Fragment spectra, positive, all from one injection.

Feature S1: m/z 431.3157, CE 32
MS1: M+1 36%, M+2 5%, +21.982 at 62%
strong (>30%): 97.0647 [C6H9O+] 177.1277 [C12H17O+] 395.2941 [C27H39O2+] 413.3058 [C27H41O3+] 431.3191 [precursor]
medium (5-30%): 95.0858 [C7H11+] 109.1010 [C8H13+] 269.1900 [C19H25O+] 367.2982 377.2847 [C27H37O+]
-> C27H42O4, [M+H]+: CC(CCCC(C)C1CCC2C3C(O)CC4=CC(=O)CCC4(C)C3CCC12C)C(=O)O or an isomer (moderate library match). Alternative with the same formula: CC(CCCC(C)C1CCC2C3C(O)C=C4CC(=O)CCC4(C)C3CCC12C)C(=O)O. Class: Lipids and lipid-like molecules > Steroids and steroid derivatives. tR 913 s.

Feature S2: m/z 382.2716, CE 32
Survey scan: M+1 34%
strong (>30%): 266.2851 [C18H36N+] 284.2945 [C18H38NO+] 382.2772
medium (5-30%): 80.9475 81.0699 [C6H9+] 95.0852 [C7H11+] 97.1005 [C7H13+] 290.1703 355.6519 364.2586
-> Composition C20H41KNO3+; not identified further. Another ion of the same compound would help confirm this. tR 920 s.

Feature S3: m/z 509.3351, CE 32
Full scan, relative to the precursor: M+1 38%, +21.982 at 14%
strong (>30%): 184.0734 [C5H15NO4P+]
medium (5-30%): 86.0964 [C5H12N+] 125.0001 [C2H6O4P+]
weak (<5%): 185.0768
-> Composition C24H50N2O7P+; not identified further. tR 920 s.
Structure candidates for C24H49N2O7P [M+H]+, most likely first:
- CCCCCCCCCCCCCCCC(=O)NC(COP(=O)([O-])OCC[N+](C)(C)C)C(=O)O: 0.14
- not listed: 0.86

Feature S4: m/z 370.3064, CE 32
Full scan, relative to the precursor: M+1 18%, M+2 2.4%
strong (>30%): 132.0769 [C4H10N3O2+] 370.3092 [precursor]
medium (5-30%): 90.0551 [C3H8NO2+] 311.2947
weak (<5%): 95.0857 109.1014 114.0663 147.1168 148.1204 161.1322
-> Likely formula C20H39N3O3 ([M+H]+, ion C20H40N3O3+). Class: Carboxylic acids and derivatives. tR 921 s.

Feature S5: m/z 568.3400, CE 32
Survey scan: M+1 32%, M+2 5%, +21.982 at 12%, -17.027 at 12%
strong (>30%): 104.1071 [C5H14NO+] 184.0735 [C5H15NO4P+]
medium (5-30%): 86.0965 [C5H12N+] 125.0000 [C2H6O4P+] 550.3299 [C30H49NO6P+] 568.3395 [precursor]
weak (<5%): 60.0810 [C3H10N+] 509.2541
-> LPC 22:6, C30H50NO7P, [M+H]+; lysophosphatidylcholine by its class-specific fragments. tR 927 s.

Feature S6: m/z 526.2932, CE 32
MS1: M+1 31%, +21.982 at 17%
strong (>30%): 62.0603 [C2H8NO+] 86.0965 [C5H12N+] 385.2735 [C25H37O3+]
medium (5-30%): 67.0544 [C5H7+] 79.0544 [C6H7+] 91.0542 [C7H7+] 93.0699 [C7H9+] 104.1072 [C5H14NO+] 119.0857 [C9H11+] 131.0856 [C10H11+]
-> Composition C27H45NO7P+; not identified further. Class: Glycerophospholipids. tR 928 s.

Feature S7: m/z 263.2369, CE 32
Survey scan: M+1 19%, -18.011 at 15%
strong (>30%): 81.0700 [C6H9+] 95.0856 [C7H11+] 263.2387 [precursor]
medium (5-30%): 67.0544 [C5H7+] 93.0703 [C7H9+] 109.1015 [C8H13+] 121.1014 [C9H13+] 123.1169 [C9H15+] 133.1008 [C10H13+] 245.2272 [C18H29+]
-> Composition C18H31O+; not identified further. Class: Fatty Acyls. tR 929 s.

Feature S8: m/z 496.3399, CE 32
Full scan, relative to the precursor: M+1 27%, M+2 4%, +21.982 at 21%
strong (>30%): 184.0735 [C5H15NO4P+]
medium (5-30%): 86.0965 [C5H12N+] 125.0000 [C2H6O4P+]
weak (<5%): 496.3398 [precursor]
-> Composition C24H51NO7P+; not identified further. Class: Glycerophospholipids. tR 929 s.

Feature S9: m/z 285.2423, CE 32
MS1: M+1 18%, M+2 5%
strong (>30%): 285.2425 [precursor]
medium (5-30%): 57.0338 [C3H5O+] 57.0702 [C4H9+] 71.0856 [C5H11+] 81.0700 [C6H9+] 85.1013 [C6H13+] 95.0856 [C7H11+] 109.1014 [C8H13+] 211.2057 [C14H27O+] 229.2163 [C14H29O2+]
-> Composition C17H33O3+; not identified further. Class: Glycerolipids. tR 931 s.

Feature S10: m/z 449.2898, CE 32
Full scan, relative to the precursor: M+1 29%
strong (>30%): 97.0285 [C5H5O2+] 287.2370 [C20H31O+] 449.2908 [precursor]
medium (5-30%): 69.0336 [C4H5O+] 85.0284 [C4H5O2+] 121.1015 [C9H13+] 145.0498 [C6H9O4+] 203.1796 [C15H23+] 269.2259 [C20H29+] 305.2475 [C20H33O2+]
-> Composition C26H41O6+; not identified further. tR 932 s.

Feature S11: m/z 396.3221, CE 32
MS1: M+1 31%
strong (>30%): 132.0768 [C4H10N3O2+] 396.3245 [precursor]
medium (5-30%): 90.0551 [C3H8NO2+]
weak (<5%): 114.0667 159.1252 311.2119
-> Likely formula C22H41N3O3 ([M+H]+, ion C22H42N3O3+). Class: Carboxylic acids and derivatives. tR 933 s.

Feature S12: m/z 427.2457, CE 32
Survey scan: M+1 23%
strong (>30%): 427.2455 [precursor]
medium (5-30%): 167.1045 [C8H16NaO2+] 189.0161 [C8H6NaO4+] 301.1409 [C16H22NaO4+] 315.1199 [C16H20NaO5+]
weak (<5%): 109.1015 [C8H13+] 171.0051
-> Likely formula C24H36O5 ([M+Na]+, ion C24H36NaO5+). Class: Benzene and substituted derivatives. tR 933 s.
Structure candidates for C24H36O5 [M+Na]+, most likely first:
- CCCCC(CC)COC(=O)c1ccccc1C(=O)OCC(CC)CCC(C)=O (in silico): 0.08
- 2-O-octanoyl 1-O-octyl benzene-1,2-dicarboxylate, CCCCCCCCOC(=O)c1ccccc1C(=O)OC(=O)CCCCCCC: 0.05
- not listed: 0.87

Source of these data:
Species: Homo sapiens
Mass spectrometer: Thermo Q Exactive HF-X Orbitrap
Study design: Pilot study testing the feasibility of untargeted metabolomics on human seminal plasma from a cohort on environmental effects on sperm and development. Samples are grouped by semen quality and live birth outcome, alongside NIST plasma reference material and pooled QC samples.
Run type: standard
Material: NIST SRM 1950 blood plasma
Sample: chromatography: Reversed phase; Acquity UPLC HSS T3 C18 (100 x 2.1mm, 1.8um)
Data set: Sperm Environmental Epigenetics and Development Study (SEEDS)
